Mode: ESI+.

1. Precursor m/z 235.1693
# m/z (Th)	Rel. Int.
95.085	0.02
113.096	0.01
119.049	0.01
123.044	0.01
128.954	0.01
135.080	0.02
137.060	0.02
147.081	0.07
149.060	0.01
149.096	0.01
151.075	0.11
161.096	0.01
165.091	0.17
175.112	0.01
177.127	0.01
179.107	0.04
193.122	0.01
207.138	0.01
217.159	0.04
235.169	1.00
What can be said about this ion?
Likely formula C15H22O2 ([M+H]+, ion C15H23O2+). Observed at 907 s.
Peaks: 95.085 C7H11+; 119.049 C8H7O+; 135.080 C9H11O+; 137.060 C8H9O2+ (C7H14 lost); 147.081 C10H11O+ (C5H12O lost); 149.096 C10H13O+ (C5H10O lost); 151.075 C9H11O2+ (C6H12 lost); 161.096 C11H13O+ (C4H10O lost); 165.091 C10H13O2+ (C5H10 lost); 175.112 C12H15O+ (C3H8O lost); 179.107 C11H15O2+ (C4H8 lost); 193.122 C12H17O2+ (C3H6 lost); 217.159 C15H21O+ (H2O lost); 235.169 precursor

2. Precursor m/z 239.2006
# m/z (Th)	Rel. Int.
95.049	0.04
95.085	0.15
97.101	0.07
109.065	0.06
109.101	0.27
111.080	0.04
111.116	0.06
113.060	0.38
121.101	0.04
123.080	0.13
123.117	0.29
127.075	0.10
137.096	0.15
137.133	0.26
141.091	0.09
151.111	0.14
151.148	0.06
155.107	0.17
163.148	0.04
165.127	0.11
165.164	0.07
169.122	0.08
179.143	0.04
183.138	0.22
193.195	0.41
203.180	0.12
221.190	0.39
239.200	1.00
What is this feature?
Likely formula C15H26O2 ([M+H]+, ion C15H27O2+). Observed at 908 s.
Peaks: 95.049 C6H7O+; 95.085 C7H11+; 97.101 C7H13+; 109.065 C7H9O+; 109.101 C8H13+; 111.080 C7H11O+; 111.116 C8H15+; 113.060 C6H9O2+; 121.101 C9H13+; 123.080 C8H11O+; 123.117 C9H15+; 127.075 C7H11O2+; 137.096 C9H13O+; 137.133 C10H17+; 141.091 C8H13O2+ (C7H14 lost); 151.111 C10H15O+ (C5H12O lost); 151.148 C11H19+ (C4H8O2 lost); 155.107 C9H15O2+ (C6H12 lost); 163.148 C12H19+ (C3H8O2 lost); 165.127 C11H17O+ (C4H10O lost); 165.164 C12H21+ (C3H6O2 lost); 169.122 C10H17O2+ (C5H10 lost); 179.143 C12H19O+ (C3H8O lost); 183.138 C11H19O2+ (C4H8 lost); 193.195 C14H25+ (CH2O2 lost); 203.180 C15H23+ (2 H2O lost); 221.190 C15H25O+ (H2O lost); 239.200 precursor

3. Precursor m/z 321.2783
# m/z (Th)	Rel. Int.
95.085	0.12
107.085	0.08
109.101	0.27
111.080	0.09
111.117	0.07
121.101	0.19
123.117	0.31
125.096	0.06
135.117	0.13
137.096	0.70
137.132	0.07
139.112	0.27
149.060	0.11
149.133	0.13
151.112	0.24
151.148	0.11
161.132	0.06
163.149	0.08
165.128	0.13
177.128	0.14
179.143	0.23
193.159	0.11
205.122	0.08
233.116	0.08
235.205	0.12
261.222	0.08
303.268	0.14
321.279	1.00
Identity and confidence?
Composition C21H37O2+; not identified further. Observed at 912 s.
Peaks: 95.085 C7H11+; 107.085 C8H11+; 109.101 C8H13+; 111.080 C7H11O+; 111.117 C8H15+; 121.101 C9H13+; 123.117 C9H15+; 125.096 C8H13O+; 135.117 C10H15+; 137.096 C9H13O+; 137.132 C10H17+; 139.112 C9H15O+; 149.133 C11H17+; 151.112 C10H15O+; 151.148 C11H19+; 161.132 C12H17+; 163.149 C12H19+; 165.128 C11H17O+; 177.128 C12H17O+; 179.143 C12H19O+; 193.159 C13H21O+; 235.205 C16H27O+ (C5H10O lost); 261.222 C18H29O+ (C3H8O lost); 303.268 C21H35O+ (H2O lost); 321.279 precursor

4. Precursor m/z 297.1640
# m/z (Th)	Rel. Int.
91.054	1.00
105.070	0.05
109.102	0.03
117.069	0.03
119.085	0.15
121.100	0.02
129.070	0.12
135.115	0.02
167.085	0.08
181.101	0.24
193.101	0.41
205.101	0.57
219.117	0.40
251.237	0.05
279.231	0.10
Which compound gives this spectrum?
Composition C23H21+; not identified further. Observed at 927 s.
Peaks: 91.054 C7H7+; 105.070 C8H9+; 119.085 C9H11+; 129.070 C10H9+; 167.085 C13H11+; 181.101 C14H13+; 193.101 C15H13+; 205.101 C16H13+ (C7H8 lost); 219.117 C17H15+ (C6H6 lost)

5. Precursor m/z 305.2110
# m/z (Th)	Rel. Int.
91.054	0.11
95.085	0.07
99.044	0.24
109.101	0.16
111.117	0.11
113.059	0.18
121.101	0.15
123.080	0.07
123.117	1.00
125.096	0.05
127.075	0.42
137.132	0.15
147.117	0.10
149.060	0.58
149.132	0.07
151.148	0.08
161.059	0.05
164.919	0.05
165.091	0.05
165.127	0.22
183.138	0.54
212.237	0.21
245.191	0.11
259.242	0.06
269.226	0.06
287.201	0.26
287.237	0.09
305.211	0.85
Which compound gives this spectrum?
Composition C19H29O3+; not identified further. Observed at 932 s.
Peaks: 91.054 C7H7+; 95.085 C7H11+; 99.044 C5H7O2+; 109.101 C8H13+; 111.117 C8H15+; 113.059 C6H9O2+; 121.101 C9H13+; 123.080 C8H11O+; 123.117 C9H15+; 125.096 C8H13O+; 127.075 C7H11O2+; 137.132 C10H17+; 147.117 C11H15+; 149.060 C9H9O2+; 149.132 C11H17+; 151.148 C11H19+; 161.059 C10H9O2+; 165.091 C10H13O2+; 165.127 C11H17O+; 183.138 C11H19O2+; 287.201 C19H27O2+ (H2O lost); 305.211 precursor

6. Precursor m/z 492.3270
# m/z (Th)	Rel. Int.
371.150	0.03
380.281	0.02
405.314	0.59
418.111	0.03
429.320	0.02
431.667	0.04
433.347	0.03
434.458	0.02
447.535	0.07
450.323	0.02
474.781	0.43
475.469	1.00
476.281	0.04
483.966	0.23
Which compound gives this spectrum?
Not annotated. Observed at 939 s.

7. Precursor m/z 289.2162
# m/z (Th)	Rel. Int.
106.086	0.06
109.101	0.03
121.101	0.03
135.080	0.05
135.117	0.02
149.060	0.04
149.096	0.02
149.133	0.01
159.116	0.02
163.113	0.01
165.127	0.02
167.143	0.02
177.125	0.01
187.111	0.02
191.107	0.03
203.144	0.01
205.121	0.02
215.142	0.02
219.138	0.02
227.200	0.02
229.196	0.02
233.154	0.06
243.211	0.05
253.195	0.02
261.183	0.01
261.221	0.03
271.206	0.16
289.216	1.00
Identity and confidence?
Composition C19H29O2+; not identified further. Observed at 965 s.
Peaks: 109.101 C8H13+; 121.101 C9H13+; 135.080 C9H11O+; 135.117 C10H15+; 149.060 C9H9O2+; 149.096 C10H13O+; 149.133 C11H17+; 159.116 C12H15+; 163.113 C11H15O+; 165.127 C11H17O+; 167.143 C11H19O+; 187.111 C13H15O+; 191.107 C12H15O2+ (C7H14 lost); 203.144 C14H19O+ (C5H10O lost); 205.121 C13H17O2+ (C6H12 lost); 219.138 C14H19O2+ (C5H10 lost); 229.196 C17H25+ (C2H4O2 lost); 233.154 C15H21O2+ (C4H8 lost); 243.211 C18H27+ (CH2O2 lost); 253.195 C19H25+ (2 H2O lost); 261.221 C18H29O+ (CO lost); 271.206 C19H27O+ (H2O lost); 289.216 precursor

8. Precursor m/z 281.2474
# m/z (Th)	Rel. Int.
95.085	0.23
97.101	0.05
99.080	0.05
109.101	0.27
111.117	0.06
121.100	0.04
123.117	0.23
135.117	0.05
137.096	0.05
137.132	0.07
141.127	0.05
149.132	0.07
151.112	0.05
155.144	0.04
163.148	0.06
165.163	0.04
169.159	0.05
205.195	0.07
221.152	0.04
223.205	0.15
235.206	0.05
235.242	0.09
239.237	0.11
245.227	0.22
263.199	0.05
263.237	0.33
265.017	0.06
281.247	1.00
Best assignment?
Composition C18H33O2+; not identified further. Observed at 973 s.
Peaks: 95.085 C7H11+; 97.101 C7H13+; 99.080 C6H11O+; 109.101 C8H13+; 111.117 C8H15+; 121.100 C9H13+; 123.117 C9H15+; 135.117 C10H15+; 137.096 C9H13O+; 137.132 C10H17+; 141.127 C9H17O+; 149.132 C11H17+; 151.112 C10H15O+; 155.144 C10H19O+; 163.148 C12H19+; 169.159 C11H21O+; 205.195 C15H25+ (C3H8O2 lost); 223.205 C15H27O+ (C3H6O lost); 235.206 C16H27O+ (C2H6O lost); 235.242 C17H31+ (CH2O2 lost); 239.237 C16H31O+ (C2H2O lost); 245.227 C18H29+ (2 H2O lost); 263.237 C18H31O+ (H2O lost); 281.247 precursor

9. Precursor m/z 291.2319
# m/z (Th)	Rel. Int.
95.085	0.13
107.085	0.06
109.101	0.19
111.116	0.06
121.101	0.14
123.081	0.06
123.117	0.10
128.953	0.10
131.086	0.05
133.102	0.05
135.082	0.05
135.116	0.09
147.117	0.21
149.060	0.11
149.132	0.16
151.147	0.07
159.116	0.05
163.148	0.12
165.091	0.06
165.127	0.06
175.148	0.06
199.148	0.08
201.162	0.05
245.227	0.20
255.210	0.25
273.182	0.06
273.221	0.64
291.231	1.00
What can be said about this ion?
Composition C19H31O2+; not identified further. Observed at 994 s.
Peaks: 95.085 C7H11+; 107.085 C8H11+; 109.101 C8H13+; 111.116 C8H15+; 121.101 C9H13+; 123.081 C8H11O+; 123.117 C9H15+; 131.086 C10H11+; 135.116 C10H15+; 147.117 C11H15+; 149.060 C9H9O2+; 149.132 C11H17+; 159.116 C12H15+; 163.148 C12H19+; 165.091 C10H13O2+; 165.127 C11H17O+; 175.148 C13H19+; 245.227 C18H29+ (CH2O2 lost); 255.210 C19H27+ (2 H2O lost); 273.221 C19H29O+ (H2O lost); 291.231 precursor
Chance of each structure for C19H30O2 [M+H]+: 0.15 androst-5-en-3beta,17beta-diol, CC12CCC(O)CC1=CCC1C2CCC2(C)C(O)CCC12; 0.85 not listed

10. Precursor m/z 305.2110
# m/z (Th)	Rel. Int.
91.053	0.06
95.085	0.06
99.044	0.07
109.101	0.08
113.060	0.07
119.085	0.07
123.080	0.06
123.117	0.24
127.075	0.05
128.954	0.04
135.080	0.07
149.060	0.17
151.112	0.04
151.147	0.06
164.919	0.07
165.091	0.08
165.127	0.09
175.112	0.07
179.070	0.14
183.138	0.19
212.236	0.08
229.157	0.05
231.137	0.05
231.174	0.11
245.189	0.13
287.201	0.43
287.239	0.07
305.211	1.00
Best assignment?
Composition C19H29O3+; not identified further. Observed at 995 s.
Peaks: 91.053 C7H7+; 95.085 C7H11+; 99.044 C5H7O2+; 109.101 C8H13+; 113.060 C6H9O2+; 119.085 C9H11+; 123.080 C8H11O+; 123.117 C9H15+; 127.075 C7H11O2+; 135.080 C9H11O+; 149.060 C9H9O2+; 151.112 C10H15O+; 151.147 C11H19+; 165.091 C10H13O2+; 165.127 C11H17O+; 175.112 C12H15O+; 179.070 C10H11O3+; 183.138 C11H19O2+; 231.174 C16H23O+ (C3H6O2 lost); 245.189 C17H25O+ (C2H4O2 lost); 287.201 C19H27O2+ (H2O lost); 305.211 precursor

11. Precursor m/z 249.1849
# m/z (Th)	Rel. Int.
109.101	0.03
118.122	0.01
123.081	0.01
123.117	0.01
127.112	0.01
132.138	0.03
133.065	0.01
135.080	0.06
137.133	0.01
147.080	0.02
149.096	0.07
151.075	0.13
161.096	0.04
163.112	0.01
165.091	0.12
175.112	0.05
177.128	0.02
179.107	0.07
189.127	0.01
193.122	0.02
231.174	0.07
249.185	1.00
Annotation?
Likely formula C16H24O2 ([M+H]+, ion C16H25O2+). Observed at 1004 s.
Peaks: 109.101 C8H13+; 123.081 C8H11O+; 123.117 C9H15+; 127.112 C8H15O+; 133.065 C9H9O+; 135.080 C9H11O+; 137.133 C10H17+; 147.080 C10H11O+; 149.096 C10H13O+; 151.075 C9H11O2+ (C7H14 lost); 161.096 C11H13O+ (C5H12O lost); 163.112 C11H15O+ (C5H10O lost); 165.091 C10H13O2+ (C6H12 lost); 175.112 C12H15O+ (C4H10O lost); 177.128 C12H17O+ (C4H8O lost); 179.107 C11H15O2+ (C5H10 lost); 189.127 C13H17O+ (C3H8O lost); 193.122 C12H17O2+ (C4H8 lost); 231.174 C16H23O+ (H2O lost); 249.185 precursor

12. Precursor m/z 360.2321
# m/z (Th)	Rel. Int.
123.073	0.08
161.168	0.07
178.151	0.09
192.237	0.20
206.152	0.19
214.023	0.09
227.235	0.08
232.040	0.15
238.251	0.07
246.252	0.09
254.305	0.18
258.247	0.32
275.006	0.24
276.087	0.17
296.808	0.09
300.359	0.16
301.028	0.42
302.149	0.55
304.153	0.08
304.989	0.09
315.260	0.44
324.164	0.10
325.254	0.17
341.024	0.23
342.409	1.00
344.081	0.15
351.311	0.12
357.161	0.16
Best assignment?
Unassigned. Observed at 1008 s.

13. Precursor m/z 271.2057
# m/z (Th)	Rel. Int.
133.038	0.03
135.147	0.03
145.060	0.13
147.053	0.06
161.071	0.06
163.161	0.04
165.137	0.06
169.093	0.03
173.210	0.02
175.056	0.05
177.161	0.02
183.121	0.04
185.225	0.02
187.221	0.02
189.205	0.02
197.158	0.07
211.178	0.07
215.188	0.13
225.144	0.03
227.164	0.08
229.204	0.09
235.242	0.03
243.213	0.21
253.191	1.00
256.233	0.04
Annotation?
Not annotated. Observed at 1027 s.

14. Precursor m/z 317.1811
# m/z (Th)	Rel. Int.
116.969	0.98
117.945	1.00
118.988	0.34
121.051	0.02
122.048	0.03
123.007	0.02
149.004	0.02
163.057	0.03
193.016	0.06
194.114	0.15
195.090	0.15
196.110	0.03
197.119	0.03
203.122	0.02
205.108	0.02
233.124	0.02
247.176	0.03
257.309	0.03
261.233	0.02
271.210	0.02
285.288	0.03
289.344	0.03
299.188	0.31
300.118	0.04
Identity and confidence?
Not annotated. Observed at 1030 s.

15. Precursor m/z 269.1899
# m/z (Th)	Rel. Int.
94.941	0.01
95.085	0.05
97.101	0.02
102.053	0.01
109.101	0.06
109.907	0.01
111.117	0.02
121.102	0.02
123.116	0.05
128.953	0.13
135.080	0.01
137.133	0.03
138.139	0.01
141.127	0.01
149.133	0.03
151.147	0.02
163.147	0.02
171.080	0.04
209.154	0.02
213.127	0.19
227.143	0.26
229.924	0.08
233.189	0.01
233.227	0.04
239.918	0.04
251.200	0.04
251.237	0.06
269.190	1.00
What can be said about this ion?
Composition C19H25O+; not identified further. Observed at 1031 s.
Peaks: 95.085 C7H11+; 97.101 C7H13+; 109.101 C8H13+; 111.117 C8H15+; 121.102 C9H13+; 123.116 C9H15+; 135.080 C9H11O+; 137.133 C10H17+; 141.127 C9H17O+; 149.133 C11H17+; 151.147 C11H19+; 163.147 C12H19+; 171.080 C12H11O+ (C7H14 lost); 213.127 C15H17O+ (C4H8 lost); 227.143 C16H19O+ (C3H6 lost); 269.190 precursor

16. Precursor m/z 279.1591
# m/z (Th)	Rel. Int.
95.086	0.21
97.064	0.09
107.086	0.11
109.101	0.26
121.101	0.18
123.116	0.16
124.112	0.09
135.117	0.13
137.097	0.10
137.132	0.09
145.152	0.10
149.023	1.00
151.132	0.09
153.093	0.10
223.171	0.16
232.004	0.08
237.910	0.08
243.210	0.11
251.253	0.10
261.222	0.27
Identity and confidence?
Likely formula C16H22O4 ([M+H]+, ion C16H23O4+). Observed at 1044 s.
Peaks: 95.086 C7H11+; 107.086 C8H11+; 109.101 C8H13+; 121.101 C9H13+; 123.116 C9H15+; 135.117 C10H15+; 137.097 C9H13O+; 137.132 C10H17+; 149.023 C8H5O3+
Chance of each structure for C16H22O4 [M+H]+: 0.30 Dibutyl phthalate, CCCCOC(=O)c1ccccc1C(=O)OCCCC; 0.05 Diisobutyl phthalate, CC(C)COC(=O)c1ccccc1C(=O)OCC(C)C; 0.65 not listed

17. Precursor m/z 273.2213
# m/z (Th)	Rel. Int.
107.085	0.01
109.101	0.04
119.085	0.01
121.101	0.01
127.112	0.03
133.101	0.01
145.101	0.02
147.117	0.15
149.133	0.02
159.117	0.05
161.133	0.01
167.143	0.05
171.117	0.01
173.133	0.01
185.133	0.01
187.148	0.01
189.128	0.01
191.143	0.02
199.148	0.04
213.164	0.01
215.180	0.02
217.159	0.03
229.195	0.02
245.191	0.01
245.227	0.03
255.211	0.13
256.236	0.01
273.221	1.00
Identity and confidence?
Composition C19H29O+; not identified further. Observed at 1060 s.
Peaks: 107.085 C8H11+; 109.101 C8H13+; 119.085 C9H11+; 121.101 C9H13+; 127.112 C8H15O+; 133.101 C10H13+; 145.101 C11H13+; 147.117 C11H15+; 149.133 C11H17+; 159.117 C12H15+; 161.133 C12H17+; 167.143 C11H19O+; 171.117 C13H15+; 173.133 C13H17+; 185.133 C14H17+ (C5H12O lost); 187.148 C14H19+ (C5H10O lost); 189.128 C13H17O+ (C6H12 lost); 191.143 C13H19O+ (C6H10 lost); 199.148 C15H19+ (C4H10O lost); 213.164 C16H21+ (C3H8O lost); 215.180 C16H23+ (C3H6O lost); 217.159 C15H21O+ (C4H8 lost); 229.195 C17H25+ (C2H4O lost); 245.191 C17H25O+ (C2H4 lost); 245.227 C18H29+ (CO lost); 255.211 C19H27+ (H2O lost); 273.221 precursor

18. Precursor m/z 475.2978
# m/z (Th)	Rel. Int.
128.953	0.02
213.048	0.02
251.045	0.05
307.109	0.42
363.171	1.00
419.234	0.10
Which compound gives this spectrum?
Likely formula C28H43O4P ([M+H]+, ion C28H44O4P+). Observed at 1085 s.
Peaks: 307.109 C16H20O4P+; 363.171 C20H28O4P+; 419.234 C24H36O4P+ (C4H8 lost)
Chance of each structure for C28H43O4P [M+H]+: 0.35 bis(2,4-ditert-butylphenyl) hydrogen phosphate, CC(C)(C)c1ccc(OP(=O)(O)Oc2ccc(C(C)(C)C)cc2C(C)(C)C)c(C(C)(C)C)c1; 0.65 not listed

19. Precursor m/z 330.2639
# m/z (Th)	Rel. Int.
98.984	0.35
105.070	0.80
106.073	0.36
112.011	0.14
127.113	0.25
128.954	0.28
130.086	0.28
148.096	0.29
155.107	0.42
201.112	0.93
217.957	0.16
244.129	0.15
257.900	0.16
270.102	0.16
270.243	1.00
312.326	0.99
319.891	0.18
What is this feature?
Composition C18H36NO4+; not identified further. Observed at 1093 s.
Peaks: 105.070 C8H9+; 127.113 C8H15O+; 130.086 C6H12NO2+; 148.096 C6H14NO3+; 155.107 C9H15O2+; 201.112 C10H17O4+; 270.243 C16H32NO2+ (C2H4O2 lost)
Chance of each structure for C18H35NO4 [M+H]+: 0.13 3-[2-carboxyethyl(dodecyl)amino]propanoic acid, CCCCCCCCCCCCN(CCC(=O)O)CCC(=O)O; 0.87 not listed

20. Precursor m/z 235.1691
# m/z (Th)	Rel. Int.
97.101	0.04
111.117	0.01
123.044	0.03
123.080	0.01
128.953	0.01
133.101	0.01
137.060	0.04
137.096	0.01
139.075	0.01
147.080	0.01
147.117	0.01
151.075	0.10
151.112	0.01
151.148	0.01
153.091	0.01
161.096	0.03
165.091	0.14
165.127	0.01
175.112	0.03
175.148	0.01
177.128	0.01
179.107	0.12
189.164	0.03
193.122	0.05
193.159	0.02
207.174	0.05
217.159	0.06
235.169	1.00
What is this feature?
Likely formula C15H22O2 ([M+H]+, ion C15H23O2+). Observed at 1108 s.
Peaks: 97.101 C7H13+; 111.117 C8H15+; 123.044 C7H7O2+; 123.080 C8H11O+; 133.101 C10H13+; 137.060 C8H9O2+ (C7H14 lost); 137.096 C9H13O+ (C6H10O lost); 139.075 C8H11O2+ (C7H12 lost); 147.080 C10H11O+ (C5H12O lost); 147.117 C11H15+ (C4H8O2 lost); 151.075 C9H11O2+ (C6H12 lost); 151.112 C10H15O+ (C5H8O lost); 151.148 C11H19+ (C4H4O2 lost); 153.091 C9H13O2+ (C6H10 lost); 161.096 C11H13O+ (C4H10O lost); 165.091 C10H13O2+ (C5H10 lost); 165.127 C11H17O+ (C4H6O lost); 175.112 C12H15O+ (C3H8O lost); 175.148 C13H19+ (C2H4O2 lost); 177.128 C12H17O+ (C3H6O lost); 179.107 C11H15O2+ (C4H8 lost); 189.164 C14H21+ (CH2O2 lost); 193.122 C12H17O2+ (C3H6 lost); 193.159 C13H21O+ (C2H2O lost); 207.174 C14H23O+ (CO lost); 217.159 C15H21O+ (H2O lost); 235.169 precursor

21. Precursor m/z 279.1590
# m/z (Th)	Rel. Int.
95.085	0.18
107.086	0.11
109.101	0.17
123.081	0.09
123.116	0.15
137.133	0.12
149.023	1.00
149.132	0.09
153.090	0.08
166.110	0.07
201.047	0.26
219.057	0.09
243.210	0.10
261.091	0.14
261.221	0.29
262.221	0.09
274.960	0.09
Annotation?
Likely formula C16H22O4 ([M+H]+, ion C16H23O4+). Observed at 1120 s.
Peaks: 95.085 C7H11+; 107.086 C8H11+; 109.101 C8H13+; 123.081 C8H11O+; 123.116 C9H15+; 137.133 C10H17+; 149.023 C8H5O3+; 149.132 C11H17+; 153.090 C9H13O2+
Chance of each structure for C16H22O4 [M+H]+: 0.30 Dibutyl phthalate, CCCCOC(=O)c1ccccc1C(=O)OCCCC; 0.05 Diisobutyl phthalate, CC(C)COC(=O)c1ccccc1C(=O)OCC(C)C; 0.65 not listed

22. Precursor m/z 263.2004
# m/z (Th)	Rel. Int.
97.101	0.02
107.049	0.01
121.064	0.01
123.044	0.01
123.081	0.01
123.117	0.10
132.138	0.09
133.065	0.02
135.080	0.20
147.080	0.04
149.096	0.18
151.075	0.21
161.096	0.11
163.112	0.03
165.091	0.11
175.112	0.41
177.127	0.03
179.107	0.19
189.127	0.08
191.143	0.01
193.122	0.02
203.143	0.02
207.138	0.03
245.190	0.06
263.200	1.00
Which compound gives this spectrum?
Composition C17H27O2+; not identified further. Observed at 1123 s.
Peaks: 97.101 C7H13+; 123.117 C9H15+; 133.065 C9H9O+; 135.080 C9H11O+; 147.080 C10H11O+; 149.096 C10H13O+; 151.075 C9H11O2+; 161.096 C11H13O+; 163.112 C11H15O+; 165.091 C10H13O2+ (C7H14 lost); 175.112 C12H15O+ (C5H12O lost); 177.127 C12H17O+ (C5H10O lost); 179.107 C11H15O2+ (C6H12 lost); 189.127 C13H17O+ (C4H10O lost); 193.122 C12H17O2+ (C5H10 lost); 203.143 C14H19O+ (C3H8O lost); 207.138 C13H19O2+ (C4H8 lost); 245.190 C17H25O+ (H2O lost); 263.200 precursor

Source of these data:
Species: Homo sapiens
Mass spectrometer: LTQ Orbitrap Velos
Sample: time: 36 h; method: lipidomics LC-MS/MS, positive mode, HSS T3, LTQ Orbitrap Velos; material: primary lung fibroblasts; treatment: mock infection (no virus)
Project: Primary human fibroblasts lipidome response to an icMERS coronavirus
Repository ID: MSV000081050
